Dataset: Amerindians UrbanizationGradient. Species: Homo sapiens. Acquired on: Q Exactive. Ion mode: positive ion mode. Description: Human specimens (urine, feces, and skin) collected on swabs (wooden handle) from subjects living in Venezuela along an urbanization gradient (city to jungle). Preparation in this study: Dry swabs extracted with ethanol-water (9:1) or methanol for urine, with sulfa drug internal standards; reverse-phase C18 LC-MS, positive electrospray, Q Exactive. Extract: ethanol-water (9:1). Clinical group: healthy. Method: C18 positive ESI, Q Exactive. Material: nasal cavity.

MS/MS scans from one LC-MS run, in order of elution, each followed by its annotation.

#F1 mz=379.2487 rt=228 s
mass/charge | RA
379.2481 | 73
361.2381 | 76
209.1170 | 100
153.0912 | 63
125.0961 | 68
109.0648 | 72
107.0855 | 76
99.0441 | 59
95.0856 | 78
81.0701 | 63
C22H35O5+; most likely C22H34O5 as [M+H]+. No structure assigned.

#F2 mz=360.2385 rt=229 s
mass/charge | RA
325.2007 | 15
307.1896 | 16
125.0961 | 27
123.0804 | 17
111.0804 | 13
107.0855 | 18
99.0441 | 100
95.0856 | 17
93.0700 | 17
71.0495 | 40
C18H34NO6+; most likely C18H30O6 as [M+NH4]+. No structure assigned.

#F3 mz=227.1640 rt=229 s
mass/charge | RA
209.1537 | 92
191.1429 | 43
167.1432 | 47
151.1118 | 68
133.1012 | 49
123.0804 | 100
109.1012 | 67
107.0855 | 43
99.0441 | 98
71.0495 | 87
The ion is C13H23O3+.

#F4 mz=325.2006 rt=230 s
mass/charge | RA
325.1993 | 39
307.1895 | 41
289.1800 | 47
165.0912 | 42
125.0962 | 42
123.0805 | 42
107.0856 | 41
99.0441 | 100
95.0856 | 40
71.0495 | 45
The ion is C18H29O5+.

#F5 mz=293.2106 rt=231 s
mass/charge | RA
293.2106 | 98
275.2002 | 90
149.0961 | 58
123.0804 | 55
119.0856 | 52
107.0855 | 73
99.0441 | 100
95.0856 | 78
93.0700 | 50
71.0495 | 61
The ion is C18H29O3+.

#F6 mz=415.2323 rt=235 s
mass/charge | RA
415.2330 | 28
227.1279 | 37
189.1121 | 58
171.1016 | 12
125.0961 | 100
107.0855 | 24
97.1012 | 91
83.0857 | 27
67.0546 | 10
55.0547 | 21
The ion is C21H35O8+.

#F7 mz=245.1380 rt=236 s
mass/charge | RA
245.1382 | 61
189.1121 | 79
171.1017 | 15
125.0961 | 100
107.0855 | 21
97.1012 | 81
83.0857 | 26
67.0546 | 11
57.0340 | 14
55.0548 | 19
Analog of Diethyl 2-methyl-3-oxosuccinate (CCOC(=O)C(=O)C(C)C(=O)OCC); mass difference +42.0470, +C3H6. Likely C12H20O5, observed as [M+H]+. Treat the relationship as a lead only.

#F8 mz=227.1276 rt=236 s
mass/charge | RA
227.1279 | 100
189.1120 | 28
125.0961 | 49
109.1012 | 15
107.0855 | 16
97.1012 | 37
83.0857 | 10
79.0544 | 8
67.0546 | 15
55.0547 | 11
The ion is C12H19O4+.

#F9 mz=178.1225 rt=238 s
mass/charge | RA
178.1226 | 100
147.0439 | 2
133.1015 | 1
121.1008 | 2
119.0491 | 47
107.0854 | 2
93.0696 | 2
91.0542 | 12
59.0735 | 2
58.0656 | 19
The ion is C11H16NO+.
Possible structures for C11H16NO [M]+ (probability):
- 0.16 (2-formylphenyl)methyl-trimethylazanium, C[N+](C)(C)Cc1ccccc1C=O
- 0.09 trimethyl(phenacyl)azanium, C[N+](C)(C)CC(=O)c1ccccc1
- 0.06 (3-formylphenyl)methyl-trimethylazanium, C[N+](C)(C)Cc1cccc(C=O)c1
- 0.69 none of these

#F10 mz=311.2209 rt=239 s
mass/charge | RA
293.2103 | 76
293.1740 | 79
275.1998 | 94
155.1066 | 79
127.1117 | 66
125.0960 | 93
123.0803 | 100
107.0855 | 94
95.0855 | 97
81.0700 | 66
Tentative: FA 18:2;O3 (C18H32O5, [M+H-H2O]+). The places of the oxygens and of any double bond are not determined.

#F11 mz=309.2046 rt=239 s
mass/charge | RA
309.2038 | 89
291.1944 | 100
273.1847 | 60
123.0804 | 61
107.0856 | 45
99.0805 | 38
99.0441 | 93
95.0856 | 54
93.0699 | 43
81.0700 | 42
Not annotated.

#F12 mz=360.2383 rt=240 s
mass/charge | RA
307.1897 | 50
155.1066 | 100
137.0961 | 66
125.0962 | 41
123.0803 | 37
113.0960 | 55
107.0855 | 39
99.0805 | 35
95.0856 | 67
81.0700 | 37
C18H34NO6+; most likely C18H30O6 as [M+NH4]+. No structure assigned.

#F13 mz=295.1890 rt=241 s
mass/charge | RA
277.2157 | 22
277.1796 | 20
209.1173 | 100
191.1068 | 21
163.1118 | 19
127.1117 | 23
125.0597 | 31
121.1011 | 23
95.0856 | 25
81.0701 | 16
C17H27O4+; most likely C17H26O4 as [M+H]+. No structure assigned.

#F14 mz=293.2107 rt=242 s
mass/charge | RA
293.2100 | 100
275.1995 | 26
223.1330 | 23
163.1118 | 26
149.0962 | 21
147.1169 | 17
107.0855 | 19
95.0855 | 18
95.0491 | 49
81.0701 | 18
The ion is C18H29O3+.

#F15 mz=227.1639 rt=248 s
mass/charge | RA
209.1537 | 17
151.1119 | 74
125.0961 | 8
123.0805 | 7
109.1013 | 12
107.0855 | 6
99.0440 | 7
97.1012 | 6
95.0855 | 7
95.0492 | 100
C13H23O3+; most likely C13H22O3 as [M+H]+. No structure assigned.
Possible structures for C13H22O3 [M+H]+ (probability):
- 0.10 tridecane-2,5,8-trione, CCCCCC(=O)CCC(=O)CCC(C)=O
- 0.90 none of these

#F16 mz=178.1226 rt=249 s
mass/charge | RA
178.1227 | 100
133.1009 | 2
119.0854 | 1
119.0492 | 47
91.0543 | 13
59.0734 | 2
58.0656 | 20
The ion is C11H16NO+.
Possible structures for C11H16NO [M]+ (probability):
- 0.16 (2-formylphenyl)methyl-trimethylazanium, C[N+](C)(C)Cc1ccccc1C=O
- 0.09 trimethyl(phenacyl)azanium, C[N+](C)(C)CC(=O)c1ccccc1
- 0.06 (3-formylphenyl)methyl-trimethylazanium, C[N+](C)(C)Cc1cccc(C=O)c1
- 0.69 none of these

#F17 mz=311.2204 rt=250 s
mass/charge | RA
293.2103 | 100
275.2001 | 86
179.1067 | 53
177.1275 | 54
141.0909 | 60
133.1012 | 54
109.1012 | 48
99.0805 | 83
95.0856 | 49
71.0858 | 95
The ion is C18H31O4+.

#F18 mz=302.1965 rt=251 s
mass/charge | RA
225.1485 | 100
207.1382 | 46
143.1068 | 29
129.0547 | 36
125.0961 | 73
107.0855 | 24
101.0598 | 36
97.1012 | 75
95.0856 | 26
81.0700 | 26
C15H28NO5+; most likely C15H24O5 as [M+NH4]+. No structure assigned.

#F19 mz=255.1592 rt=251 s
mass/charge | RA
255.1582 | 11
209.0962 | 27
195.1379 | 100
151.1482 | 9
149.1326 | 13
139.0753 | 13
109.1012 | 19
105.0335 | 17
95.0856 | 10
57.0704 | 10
The ion is C14H23O4+.

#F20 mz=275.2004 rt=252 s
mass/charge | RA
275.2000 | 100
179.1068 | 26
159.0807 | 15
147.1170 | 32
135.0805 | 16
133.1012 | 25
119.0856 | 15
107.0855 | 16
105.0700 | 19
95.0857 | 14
The ion is C18H27O2+. Likely class: Fatty Acyls.

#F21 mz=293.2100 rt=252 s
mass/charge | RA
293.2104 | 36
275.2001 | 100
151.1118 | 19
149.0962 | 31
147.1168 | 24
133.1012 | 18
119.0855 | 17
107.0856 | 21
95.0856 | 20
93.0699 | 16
The ion is C18H29O3+.

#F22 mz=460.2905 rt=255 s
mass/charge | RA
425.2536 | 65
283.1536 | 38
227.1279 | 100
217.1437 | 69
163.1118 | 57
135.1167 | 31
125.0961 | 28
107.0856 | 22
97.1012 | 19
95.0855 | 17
C23H42NO8+; most likely C23H38O8 as [M+NH4]+. No structure assigned.

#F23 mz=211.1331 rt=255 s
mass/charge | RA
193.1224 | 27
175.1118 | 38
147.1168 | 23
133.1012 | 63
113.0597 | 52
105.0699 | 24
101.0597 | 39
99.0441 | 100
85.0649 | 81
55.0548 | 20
The ion is C12H19O3+.

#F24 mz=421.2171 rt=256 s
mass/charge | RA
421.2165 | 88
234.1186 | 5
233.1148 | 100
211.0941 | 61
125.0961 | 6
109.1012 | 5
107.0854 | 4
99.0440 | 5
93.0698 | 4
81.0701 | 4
Not annotated.

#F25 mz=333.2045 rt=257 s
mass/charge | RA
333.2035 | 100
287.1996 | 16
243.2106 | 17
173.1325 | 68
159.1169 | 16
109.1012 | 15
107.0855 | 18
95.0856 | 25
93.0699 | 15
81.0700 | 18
No annotation.

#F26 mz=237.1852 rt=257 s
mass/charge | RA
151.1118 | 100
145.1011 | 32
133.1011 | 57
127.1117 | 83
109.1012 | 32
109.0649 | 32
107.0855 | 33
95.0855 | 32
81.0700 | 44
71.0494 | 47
The ion is C15H25O2+.

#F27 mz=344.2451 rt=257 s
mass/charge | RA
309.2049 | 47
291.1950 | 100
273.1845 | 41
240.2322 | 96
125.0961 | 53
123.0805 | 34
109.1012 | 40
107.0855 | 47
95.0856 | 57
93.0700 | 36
The ion is C18H34NO5+.

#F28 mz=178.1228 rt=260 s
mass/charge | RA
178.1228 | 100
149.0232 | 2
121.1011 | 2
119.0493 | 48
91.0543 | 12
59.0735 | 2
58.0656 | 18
The ion is C11H16NO+.
Possible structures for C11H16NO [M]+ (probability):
- 0.30 (3-formylphenyl)methyl-trimethylazanium, C[N+](C)(C)Cc1cccc(C=O)c1
- 0.27 (2-formylphenyl)methyl-trimethylazanium, C[N+](C)(C)Cc1ccccc1C=O
- 0.16 trimethyl(phenacyl)azanium, C[N+](C)(C)CC(=O)c1ccccc1
- 0.04 (4-formylphenyl)methyl-trimethylazanium, C[N+](C)(C)Cc1ccc(C=O)cc1
- 0.23 none of these

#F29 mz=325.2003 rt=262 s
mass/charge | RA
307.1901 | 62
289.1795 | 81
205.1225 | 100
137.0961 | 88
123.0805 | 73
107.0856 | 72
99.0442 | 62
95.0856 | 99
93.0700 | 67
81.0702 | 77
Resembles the [M+H-H2O]+ spectrum of FA 18:3;O2 (m/z 293.2111); the precursor differs by +O2. Ion formula C18H29O5+. The formula is firmer than the structure.

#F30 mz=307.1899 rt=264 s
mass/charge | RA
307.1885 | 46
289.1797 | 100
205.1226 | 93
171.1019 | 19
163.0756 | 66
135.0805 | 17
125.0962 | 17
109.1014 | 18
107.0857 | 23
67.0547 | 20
The ion is C18H27O4+.

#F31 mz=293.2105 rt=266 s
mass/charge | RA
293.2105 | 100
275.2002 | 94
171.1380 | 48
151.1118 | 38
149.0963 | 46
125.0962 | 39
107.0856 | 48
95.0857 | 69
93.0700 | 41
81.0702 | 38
The ion is C18H29O3+.

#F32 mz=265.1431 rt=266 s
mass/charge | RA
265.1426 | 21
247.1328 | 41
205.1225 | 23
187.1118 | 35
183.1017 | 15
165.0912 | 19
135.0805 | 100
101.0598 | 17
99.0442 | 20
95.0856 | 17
The ion is C15H21O4+.

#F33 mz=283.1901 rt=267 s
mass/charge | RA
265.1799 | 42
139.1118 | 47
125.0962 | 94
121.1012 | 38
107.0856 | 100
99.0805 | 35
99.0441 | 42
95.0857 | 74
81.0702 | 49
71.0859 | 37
The ion is C16H27O4+.

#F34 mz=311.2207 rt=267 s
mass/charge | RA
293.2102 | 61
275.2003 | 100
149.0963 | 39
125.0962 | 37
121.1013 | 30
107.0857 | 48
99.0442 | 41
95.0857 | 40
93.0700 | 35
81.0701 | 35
The ion is C18H31O4+.

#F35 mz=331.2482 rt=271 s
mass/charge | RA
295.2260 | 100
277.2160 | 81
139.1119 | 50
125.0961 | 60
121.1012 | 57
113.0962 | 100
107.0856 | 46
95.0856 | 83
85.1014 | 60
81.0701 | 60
C18H35O5+; most likely C18H34O5 as [M+H]+. No structure assigned.

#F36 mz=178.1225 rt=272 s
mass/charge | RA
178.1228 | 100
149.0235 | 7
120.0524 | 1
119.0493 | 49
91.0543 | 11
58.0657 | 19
The ion is C11H16NO+.
Possible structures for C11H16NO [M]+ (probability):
- 0.30 (3-formylphenyl)methyl-trimethylazanium, C[N+](C)(C)Cc1cccc(C=O)c1
- 0.27 (2-formylphenyl)methyl-trimethylazanium, C[N+](C)(C)Cc1ccccc1C=O
- 0.16 trimethyl(phenacyl)azanium, C[N+](C)(C)CC(=O)c1ccccc1
- 0.04 (4-formylphenyl)methyl-trimethylazanium, C[N+](C)(C)Cc1ccc(C=O)cc1
- 0.23 none of these

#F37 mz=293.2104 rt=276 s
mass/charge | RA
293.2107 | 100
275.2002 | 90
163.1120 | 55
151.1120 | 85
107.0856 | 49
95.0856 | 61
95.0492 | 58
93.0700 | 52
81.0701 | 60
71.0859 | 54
The ion is C18H29O3+. Likely class: Fatty Acyls.

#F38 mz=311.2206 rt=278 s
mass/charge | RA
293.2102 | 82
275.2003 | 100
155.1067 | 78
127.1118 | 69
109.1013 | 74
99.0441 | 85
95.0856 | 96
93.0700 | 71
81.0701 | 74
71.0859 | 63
The ion is C18H31O4+.
